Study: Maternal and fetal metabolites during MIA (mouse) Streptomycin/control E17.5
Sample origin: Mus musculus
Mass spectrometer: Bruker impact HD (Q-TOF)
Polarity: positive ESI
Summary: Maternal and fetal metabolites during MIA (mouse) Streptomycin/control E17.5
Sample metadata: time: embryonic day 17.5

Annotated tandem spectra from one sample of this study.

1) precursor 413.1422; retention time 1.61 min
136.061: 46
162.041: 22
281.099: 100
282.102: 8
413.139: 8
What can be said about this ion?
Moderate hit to N6-Threonylcarbamoyladenosine, CC(O)C(NC(=O)Nc1ncnc2c1ncn2C1OC(CO)C(O)C1O)C(=O)O; C15H20N6O8 as [M+H]+. The formula is firmer than the structure.
Annotated peaks: 136.061 C4H10NO4+; 413.139 precursor

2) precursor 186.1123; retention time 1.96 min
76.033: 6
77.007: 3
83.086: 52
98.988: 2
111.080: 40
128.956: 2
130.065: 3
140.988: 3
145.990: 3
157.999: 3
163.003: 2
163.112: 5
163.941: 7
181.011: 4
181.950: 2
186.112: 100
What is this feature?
The ion is C9H16NO3+.
Annotated peaks: 83.086 C6H11+; 111.080 C7H11O+ (loss of C2H5NO2); 186.112 precursor

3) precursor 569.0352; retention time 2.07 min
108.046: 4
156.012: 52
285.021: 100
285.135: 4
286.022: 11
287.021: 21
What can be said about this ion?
The ion is C20H19Cl2N8O4S2+. Likely class: Benzene and substituted derivatives.

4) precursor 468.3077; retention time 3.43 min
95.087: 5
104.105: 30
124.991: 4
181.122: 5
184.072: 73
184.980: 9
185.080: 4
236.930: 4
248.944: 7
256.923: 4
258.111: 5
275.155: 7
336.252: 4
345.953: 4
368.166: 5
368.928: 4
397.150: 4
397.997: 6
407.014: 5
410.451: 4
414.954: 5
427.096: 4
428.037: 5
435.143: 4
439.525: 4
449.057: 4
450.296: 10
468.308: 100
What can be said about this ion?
The ion is C22H47NO7P+. Likely class: Glycerophospholipids.
Annotated peaks: 95.087 C7H11+; 181.122 C11H17O2+; 184.072 C5H15NO4P+; 185.080 C9H13O4+; 258.111 C8H21NO6P+; 450.296 C22H45NO6P+ (loss of H2O); 468.308 precursor

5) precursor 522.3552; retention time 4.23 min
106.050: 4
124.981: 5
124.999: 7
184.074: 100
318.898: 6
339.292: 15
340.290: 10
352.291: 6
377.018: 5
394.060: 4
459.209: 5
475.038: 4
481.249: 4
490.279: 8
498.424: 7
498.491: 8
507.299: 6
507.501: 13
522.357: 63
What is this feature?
The ion is C26H53NO7P+. Likely class: Glycerophospholipids.
Annotated peaks: 106.050 C3H8NO3+; 124.999 C2H6O4P+; 184.074 C5H15NO4P+; 522.357 precursor

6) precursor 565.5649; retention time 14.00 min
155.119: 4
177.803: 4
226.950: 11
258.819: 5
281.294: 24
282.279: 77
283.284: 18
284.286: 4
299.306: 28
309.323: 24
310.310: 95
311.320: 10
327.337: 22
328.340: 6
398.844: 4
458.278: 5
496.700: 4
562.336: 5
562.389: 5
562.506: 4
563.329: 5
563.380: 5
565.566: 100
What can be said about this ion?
Likely formula C36H72N2O2 ([M+H]+, ion C36H73N2O2+).
Annotated peaks: 155.119 C8H15N2O+; 281.294 C18H37N2+; 282.279 C18H36NO+; 299.306 C18H39N2O+; 310.310 C20H40NO+; 327.337 C20H43N2O+; 565.566 precursor
Chance of each structure for C36H72N2O2 [M+H]+: N-[2-(hexadecanoylamino)ethyl]octadecanamide, CCCCCCCCCCCCCCCCCC(=O)NCCNC(=O)CCCCCCCCCCCCCCC 0.51; other 0.49
